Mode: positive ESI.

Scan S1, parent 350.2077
very strong (70-100%): 120.0811 [C8H10N+] | strong (30-70%): 86.0971 [C5H12N+],146.1177 [C7H16NO2+],177.1023 [C10H13N2O+] | medium (10-30%): 128.1072 [C7H14NO+] | weak (0-10%): 70.0660 [C4H8N+],71.0613,79.0549,81.0705,84.0816,91.0548,93.0703,110.0968,114.0915,121.0844,143.1182,147.0805 [C10H11O+],148.0838,176.1282,180.1018 [C10H14NO2+],205.0973 [C11H13N2O2+],309.0979,332.2522
ID: Likely formula C18H27N3O4 ([M+H]+, ion C18H28N3O4+). CE 27.5.

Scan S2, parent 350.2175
very strong (70-100%): 135.1169 [C10H15+] | strong (30-70%): 93.0704 [C7H9+],107.0860 [C8H11+],109.1015 [C8H13+],153.1274 [C10H17O+],171.1380 [C10H19O2+] | medium (10-30%): 81.0706 [C6H9+],83.0862 [C6H11+],85.0291 [C4H5O2+],95.0860 [C7H11+],97.0653 [C6H9O+],120.0811,123.1170 [C9H15+] | weak (0-10%): 55.0551 [C4H7+],67.0550 [C5H7+],69.0343,69.0707 [C5H9+],71.0499 [C4H7O+],72.0815,79.0550 [C6H7+],83.0498,86.0973,91.0548 [C7H7+],97.0290,101.0965 [C6H13O+],136.1203,141.1275,219.1496
ID: The ion is C16H32NO7+. CE 27.5.

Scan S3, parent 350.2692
very strong (70-100%): 332.2584 [C21H34NO2+],350.2686 [C21H36NO3+ precursor] | strong (30-70%): 70.0659 [C4H8N+],123.0443 [C7H7O2+],244.2272 [C14H30NO2+] | medium (10-30%): 288.2531 | weak (0-10%): 57.0708 [C4H9+],58.0659 [C3H8N+],67.0550 [C5H7+],72.0815 [C4H10N+],81.0706 [C6H9+],84.0814 [C5H10N+],86.0971 [C5H12N+],88.0764 [C4H10NO+],95.0862 [C7H11+],98.0968,104.9925,109.1013,114.0917,128.1070 [C7H14NO+],132.1023 [C6H14NO2+],146.1177 [C7H16NO2+],156.1751 [C10H22N+],212.9382,227.0861,245.2292,254.9469,333.2612
ID: The ion is C21H36NO3+. CE 27.5.

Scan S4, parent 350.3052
very strong (70-100%): 350.3053 [C22H40NO2+ precursor] | medium (10-30%): 67.0551 [C5H7+],81.0706 [C6H9+],95.0861 [C7H11+],98.0969 [C6H12N+] | weak (0-10%): 55.0551 [C4H7+],56.0502 [C3H6N+],57.0344 [C3H5O+],69.0707 [C5H9+],72.0816 [C4H10N+],79.0549 [C6H7+],91.0548 [C7H7+],93.0705 [C7H9+],97.0654 [C6H9O+],99.0810 [C6H11O+],105.0703 [C8H9+],107.0859 [C8H11+],109.1016 [C8H13+],113.0963 [C7H13O+],117.0703 [C9H9+],119.0858 [C9H11+],121.1015 [C9H13+],131.0856 [C10H11+],133.1014 [C10H13+],142.1228 [C8H16NO+],145.1015 [C11H13+],147.1170 [C11H15+],332.2947 [C22H38NO+]
ID: The ion is C22H40NO2+. CE 27.5.

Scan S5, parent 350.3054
very strong (70-100%): 350.3050 [C22H40NO2+ precursor] | medium (10-30%): 98.0969 [C6H12N+] | weak (0-10%): 55.0551 [C4H7+],57.0344 [C3H5O+],67.0551 [C5H7+],69.0707 [C5H9+],72.0451 [C3H6NO+],72.0816 [C4H10N+],79.0549 [C6H7+],81.0706 [C6H9+],91.0547 [C7H7+],93.0704 [C7H9+],95.0496 [C6H7O+],95.0860 [C7H11+],97.0652 [C6H9O+],99.0809 [C6H11O+],105.0701 [C8H9+],107.0859 [C8H11+],109.1018 [C8H13+],113.0964 [C7H13O+],117.0702 [C9H9+],119.0859 [C9H11+],131.0856 [C10H11+],133.1010 [C10H13+],142.1226 [C8H16NO+],145.1010 [C11H13+],147.1169 [C11H15+],332.2942 [C22H38NO+]
ID: The ion is C22H40NO2+. CE 27.5.

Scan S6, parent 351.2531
very strong (70-100%): 179.1431 [C12H19O+],351.2530 [C21H35O4+ precursor] | strong (30-70%): 67.0551 [C5H7+],71.0863 [C5H11+],79.0550 [C6H7+],81.0706 [C6H9+],91.0548 [C7H7+],93.0705 [C7H9+],95.0861 [C7H11+],99.0809 [C6H11O+],107.0859 [C8H11+],135.1169 [C10H15+],165.1274 [C11H17O+],277.2164 [C18H29O2+] | medium (10-30%): 55.0551 [C4H7+],57.0344 [C3H5O+],69.0707 [C5H9+],95.0497 [C6H7O+],105.0704 [C8H9+],109.0652 [C7H9O+],109.1016 [C8H13+],119.0859 [C9H11+],121.1015 [C9H13+],133.1013 [C10H13+],151.1117 [C10H15O+],161.1325 [C12H17+],259.2060 [C18H27O+],289.2167 [C19H29O2+]
ID: The ion is C21H35O4+. CE 27.5.

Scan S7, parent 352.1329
very strong (70-100%): 352.1326 [C16H22N3O4S+ precursor] | strong (30-70%): 277.0641 [C13H13N2O3S+],307.1110 [C15H19N2O3S+] | medium (10-30%): 67.0551 [C5H7+],81.0706 [C6H9+],221.0745 [C11H13N2OS+],249.0693 [C12H13N2O2S+],279.1162 [C14H19N2O2S+],292.0877 [C14H16N2O3S+•],335.1061 [C16H19N2O4S+] | weak (0-10%): 55.0551 [C4H7+],69.0706 [C5H9+],79.0548 [C6H7+],93.0704 [C7H9+],95.0861 [C7H11+],107.0860 [C8H11+],121.1015 [C9H13+],135.1169 [C10H15+],180.0348 [C8H8N2OS+•],236.0973,247.0903 [C13H15N2OS+],252.1053 [C13H18NO2S+],261.2212,275.0839,280.0990,295.0745 [C13H15N2O4S+],308.1143,310.0988
ID: Best ion formula, uncertain: C16H22N3O4S+. CE 27.5.

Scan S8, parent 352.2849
very strong (70-100%): 352.2846 [C21H38NO3+ precursor] | medium (10-30%): 128.1071 [C7H14NO+],334.2741 [C21H36NO2+] | weak (0-10%): 55.0550 [C4H7+],56.0503 [C3H6N+],58.0660 [C3H8N+],67.0550 [C5H7+],70.0660 [C4H8N+],79.0548 [C6H7+],81.0705 [C6H9+],84.0814 [C5H10N+],91.0548 [C7H7+],91.9095,93.0704 [C7H9+],96.0812 [C6H10N+],105.0706 [C8H9+],108.0812 [C7H10N+],110.0968 [C7H12N+],114.0919 [C6H12NO+],121.1017 [C9H13+],122.0969 [C8H12N+],123.1046,133.1012 [C10H13+],145.1017 [C11H13+],189.2252,213.8632,316.2640 [C21H34NO+],335.2783
ID: Likely formula C21H37NO3 ([M+H]+, ion C21H38NO3+). CE 27.5.

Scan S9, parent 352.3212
very strong (70-100%): 352.3210 [C22H42NO2+ precursor] | medium (10-30%): 67.0551 [C5H7+],69.0707 [C5H9+],81.0706 [C6H9+],93.0705 [C7H9+],95.0861 [C7H11+],98.0969 [C6H12N+] | weak (0-10%): 55.0551 [C4H7+],56.0504 [C3H6N+],57.0344 [C3H5O+],57.0707 [C4H9+],72.0816 [C4H10N+],79.0550 [C6H7+],91.0549 [C7H7+],97.0652 [C6H9O+],99.0809 [C6H11O+],105.0703 [C8H9+],107.0860 [C8H11+],109.1016 [C8H13+],113.0964 [C7H13O+],119.0858 [C9H11+],121.1015 [C9H13+],131.0860 [C10H11+],133.1014 [C10H13+],135.1168 [C10H15+],142.1228 [C8H16NO+],147.1169 [C11H15+],334.3101 [C22H40NO+]
ID: The ion is C22H42NO2+. CE 27.5.

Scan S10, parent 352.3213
very strong (70-100%): 352.3210 [C22H42NO2+ precursor] | medium (10-30%): 67.0550 [C5H7+],81.0704 [C6H9+],98.0970 [C6H12N+] | weak (0-10%): 55.0551 [C4H7+],57.0344 [C3H5O+],69.0708 [C5H9+],72.0815 [C4H10N+],79.0549 [C6H7+],80.9486,83.0861 [C6H11+],91.0549 [C7H7+],93.0705 [C7H9+],95.0861 [C7H11+],97.0654 [C6H9O+],105.0704 [C8H9+],107.0860 [C8H11+],109.1018 [C8H13+],113.0966 [C7H13O+],119.0857 [C9H11+],121.1015 [C9H13+],133.1013 [C10H13+],135.1167 [C10H15+],142.1229 [C8H16NO+],234.9967,243.2112,261.2222,334.3101 [C22H40NO+]
ID: The ion is C22H42NO2+. CE 27.5.

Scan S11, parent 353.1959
very strong (70-100%): 173.1326 [C13H17+] | strong (30-70%): 131.0857 [C10H11+] | medium (10-30%): 85.0290 [C4H5O2+],91.0548 [C7H7+],93.0704 [C7H9+],105.0704 [C8H9+],107.0859 [C8H11+],145.1013 [C11H13+],191.1429 [C13H19O+] | weak (0-10%): 67.0550,69.0342 [C4H5O+],79.0550 [C6H7+],81.0704,97.0289,117.0703,119.0859 [C9H11+],121.1015,127.0391,129.0702 [C10H9+],130.0778,133.1013 [C10H13+],135.0807,143.0857 [C11H11+],145.0494,147.1169,158.1090,174.1354,325.0703
ID: The ion is C19H29O6+. CE 27.5.

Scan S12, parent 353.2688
very strong (70-100%): 67.0550 [C5H7+],81.0706 [C6H9+],95.0861 [C7H11+],353.2688 [C21H37O4+ precursor] | strong (30-70%): 55.0551 [C4H7+],69.0707 [C5H9+],71.0863 [C5H11+],79.0549 [C6H7+],93.0704 [C7H9+],99.0809 [C6H11O+],107.0859 [C8H11+],109.1015 [C8H13+],147.1169 [C11H15+],261.2213 [C18H29O+],279.2319 [C18H31O2+] | medium (10-30%): 57.0344 [C3H5O+],83.0863 [C6H11+],91.0548 [C7H7+],97.1016 [C7H13+],105.0704 [C8H9+],119.0858 [C9H11+],121.1015 [C9H13+],123.1171 [C9H15+],131.0857 [C10H11+],135.1170 [C10H15+],149.1326 [C11H17+],163.1480 [C12H19+],243.2115 [C18H27+]
ID: The ion is C21H37O4+. CE 27.5.

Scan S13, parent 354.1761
very strong (70-100%): 113.0600 [C6H9O2+] | medium (10-30%): 101.0237 [C4H5O3+],131.0702 [C6H11O3+] | weak (0-10%): 53.0645,55.0187,57.0342,71.0498 [C4H7O+],73.0292,85.0290,85.0654 [C5H9O+],95.0497 [C6H7O+],98.9761,114.0631,139.0753,157.0858 [C8H13O3+],175.0967 [C8H15O4+],180.9786,198.9885
ID: Likely formula C14H24O9 ([M+NH4]+, ion C14H28NO9+). CE 27.5.

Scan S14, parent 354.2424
very strong (70-100%): 354.2426 [C23H32NO2+ precursor] | strong (30-70%): 294.2216 [C21H28N+] | medium (10-30%): 84.0814 [C5H10N+] | weak (0-10%): 56.0504 [C3H6N+],58.0660 [C3H8N+],67.0550 [C5H7+],70.0659 [C4H8N+],72.0815 [C4H10N+],79.0549 [C6H7+],80.9485,91.0548 [C7H7+],96.0814 [C6H10N+],98.0971 [C6H12N+],105.0704 [C8H9+],110.0968 [C7H12N+],112.1124 [C7H14N+],115.0544 [C9H7+],124.1124 [C8H14N+],128.0623 [C10H8+•],129.0702 [C10H9+],141.0699 [C11H9+],152.0624,153.0701 [C12H9+],155.0856 [C12H11+],165.0700 [C13H9+],167.0861 [C13H11+],206.1905 [C14H24N+],295.2252
ID: Likely formula C23H31NO2 ([M+H]+, ion C23H32NO2+). CE 27.5.
Structure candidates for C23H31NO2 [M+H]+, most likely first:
Acetylmethadol, CCC(OC(C)=O)C(CC(C)N(C)C)(c1ccccc1)c1ccccc1: 0.50
CC(=O)OC1CCC2(C)C(=CCC3C4CCC(=CC#N)C4(C)CCC32)C1: 0.04
something else: 0.46

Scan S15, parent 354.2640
very strong (70-100%): 354.2636 [C20H36NO4+ precursor] | medium (10-30%): 98.0969 [C6H12N+] | weak (0-10%): 55.0550 [C4H7+],57.0344 [C3H5O+],67.0550 [C5H7+],69.0707 [C5H9+],71.0499 [C4H7O+],72.0815 [C4H10N+],79.0549 [C6H7+],81.0706 [C6H9+],91.0548 [C7H7+],93.0704 [C7H9+],95.0497 [C6H7O+],95.0860 [C7H11+],97.0655 [C6H9O+],99.0809 [C6H11O+],105.0702 [C8H9+],107.0860 [C8H11+],117.0701 [C9H9+],119.0860 [C9H11+],131.0855 [C10H11+],133.1011 [C10H13+],142.1226 [C8H16NO+],143.0857 [C11H11+],145.1012 [C11H13+],159.1172 [C12H15+],161.0961 [C11H13O+],336.2533 [C20H34NO3+]
ID: The ion is C20H36NO4+. CE 27.5.

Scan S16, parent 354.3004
very strong (70-100%): 354.3002 [C21H40NO3+ precursor] | medium (10-30%): 336.2897 [C21H38NO2+] | weak (0-10%): 55.0551 [C4H7+],56.0503 [C3H6N+],58.0660 [C3H8N+],67.0552 [C5H7+],69.0707 [C5H9+],70.0659 [C4H8N+],71.0500 [C4H7O+],72.0814 [C4H10N+],79.0549 [C6H7+],81.0704 [C6H9+],84.0815 [C5H10N+],95.0859 [C7H11+],96.0813 [C6H10N+],98.0973 [C6H12N+],100.1126 [C6H14N+],110.0967 [C7H12N+],112.1124 [C7H14N+],114.0916 [C6H12NO+],123.0806 [C8H11O+],128.0707 [C6H10NO2+],182.1534 [C11H20NO+],210.1488 [C12H20NO2+],264.2324 [C17H30NO+],318.2786 [C21H36NO+],336.2499,337.2934
ID: The ion is C21H40NO3+. CE 27.5.

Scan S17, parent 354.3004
very strong (70-100%): 354.3001 [C21H40NO3+ precursor] | medium (10-30%): 336.2897 [C21H38NO2+] | weak (0-10%): 55.0551 [C4H7+],58.0660 [C3H8N+],67.0551 [C5H7+],70.0660 [C4H8N+],71.0500 [C4H7O+],72.0815 [C4H10N+],79.0549 [C6H7+],81.0706 [C6H9+],84.0815 [C5H10N+],88.0763 [C4H10NO+],91.0547 [C7H7+],93.0704 [C7H9+],95.0863 [C7H11+],96.0813 [C6H10N+],98.0969 [C6H12N+],105.0702 [C8H9+],110.0968 [C7H12N+],111.1046,112.1123 [C7H14N+],123.0808 [C8H11O+],124.1123 [C8H14N+],128.1070 [C7H14NO+],264.2327 [C17H30NO+],290.2843 [C20H36N+],318.2790 [C21H36NO+],337.2911
ID: The ion is C21H40NO3+. CE 27.5.

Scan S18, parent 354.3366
very strong (70-100%): 354.3365 [C22H44NO2+ precursor] | medium (10-30%): 57.0708 [C4H9+],98.0969 [C6H12N+],142.1227 [C8H16NO+] | weak (0-10%): 55.0550 [C4H7+],56.0504 [C3H6N+],57.0343 [C3H5O+],67.0550 [C5H7+],69.0708 [C5H9+],70.0660 [C4H8N+],71.0863 [C5H11+],72.0453 [C3H6NO+],72.0816 [C4H10N+],81.0705 [C6H9+],83.0863 [C6H11+],85.1018 [C6H13+],86.0969 [C5H12N+],88.0763 [C4H10NO+],93.0707 [C7H9+],95.0861 [C7H11+],97.0654 [C6H9O+],97.1016 [C7H13+],99.0809 [C6H11O+],109.1014 [C8H13+],123.1171 [C9H15+],128.1072 [C7H14NO+],197.1906 [C13H25O+],336.3252
ID: The ion is C22H44NO2+. CE 27.5.

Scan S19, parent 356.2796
very strong (70-100%): 135.1169 [C10H15+] | strong (30-70%): 81.0706 [C6H9+],93.0704 [C7H9+],107.0860 [C8H11+] | medium (10-30%): 67.0550 [C5H7+],79.0549 [C6H7+],91.0548 [C7H7+],95.0497 [C6H7O+],95.0864 [C7H11+],105.0703 [C8H9+],109.0654 [C7H9O+],109.1016 [C8H13+] | weak (0-10%): 55.0551 [C4H7+],57.0344 [C3H5O+],57.0707 [C4H9+],69.0705 [C5H9+],70.0659,72.0815,98.9754,119.0857 [C9H11+],123.1170 [C9H15+],128.1071,133.1014 [C10H13+],136.1200,144.1020,151.1120 [C10H15O+],292.9851,338.2819
ID: Likely formula C20H34O4 ([M+NH4]+, ion C20H38NO4+). CE 27.5.

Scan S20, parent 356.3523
very strong (70-100%): 356.3519 [C22H46NO2+ precursor] | medium (10-30%): 98.0969 [C6H12N+] | weak (0-10%): 55.0551 [C4H7+],57.0343 [C3H5O+],57.0707 [C4H9+],67.0551 [C5H7+],69.0707 [C5H9+],69.9103,71.0862 [C5H11+],72.0815 [C4H10N+],79.0548 [C6H7+],81.0705 [C6H9+],83.0861 [C6H11+],85.0654 [C5H9O+],93.0703 [C7H9+],95.0861 [C7H11+],97.0652 [C6H9O+],97.1016 [C7H13+],99.0808 [C6H11O+],107.0863 [C8H11+],109.1016 [C8H13+],113.0963 [C7H13O+],121.1014 [C9H13+],123.1170 [C9H15+],125.0964 [C8H13O+],142.1227 [C8H16NO+],293.2797,338.3418 [C22H44NO+]
ID: The ion is C22H46NO2+. CE 27.5.

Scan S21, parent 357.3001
very strong (70-100%): 55.0551 [C4H7+],67.0550 [C5H7+],69.0707 [C5H9+],81.0706 [C6H9+],83.0863 [C6H11+],95.0861 [C7H11+],121.1015 [C9H13+],135.1169 [C10H15+],247.2423 [C18H31+],265.2525 [C18H33O+],339.2897 [C21H39O3+] | strong (30-70%): 57.0708 [C4H9+],70.0659,71.0863 [C5H11+],79.0549 [C6H7+],88.0763,93.0704 [C7H9+],97.0652 [C6H9O+],97.1018 [C7H13+],107.0857 [C8H11+],109.1016 [C8H13+],149.1326 [C11H17+] | medium (10-30%): 85.1018 [C6H13+],106.0866,111.0809 [C7H11O+],111.1171 [C8H15+],123.1171 [C9H15+],163.1479 [C12H19+]
ID: C21H40O4, seen as [M+H]+: MG 18:1. Compound class: monoacylglycerol. CE 27.5.

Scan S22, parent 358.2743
very strong (70-100%): 358.2740 [C23H36NO2+ precursor] | medium (10-30%): 91.0548 [C7H7+] | weak (0-10%): 55.0550 [C4H7+],56.0503 [C3H6N+],58.0661 [C3H8N+],67.0551 [C5H7+],69.0706 [C5H9+],70.0659 [C4H8N+],72.0815 [C4H10N+],80.9485,81.0705 [C6H9+],82.0657 [C5H8N+],84.0814 [C5H10N+],87.0446 [C4H7O2+],93.0703 [C7H9+],96.0812 [C6H10N+],105.0704 [C8H9+],108.0813 [C7H10N+],110.0969 [C7H12N+],122.0967 [C8H12N+],124.1124 [C8H14N+],141.1148,272.2375 [C19H30N+],296.2374 [C21H30N+],296.3313,310.2526 [C22H32N+],312.2686 [C22H34N+],340.2635 [C23H34NO+]
ID: Ion C23H36NO2+; neutral C23H35NO2, RDBE 7; structure open. CE 27.5.

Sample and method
Study organism: Pinellia ternata
Mass spectrometer: Q Exactive
Title: Reference metabolome of Pinellia ternata, several tissues, redundant spectra removed
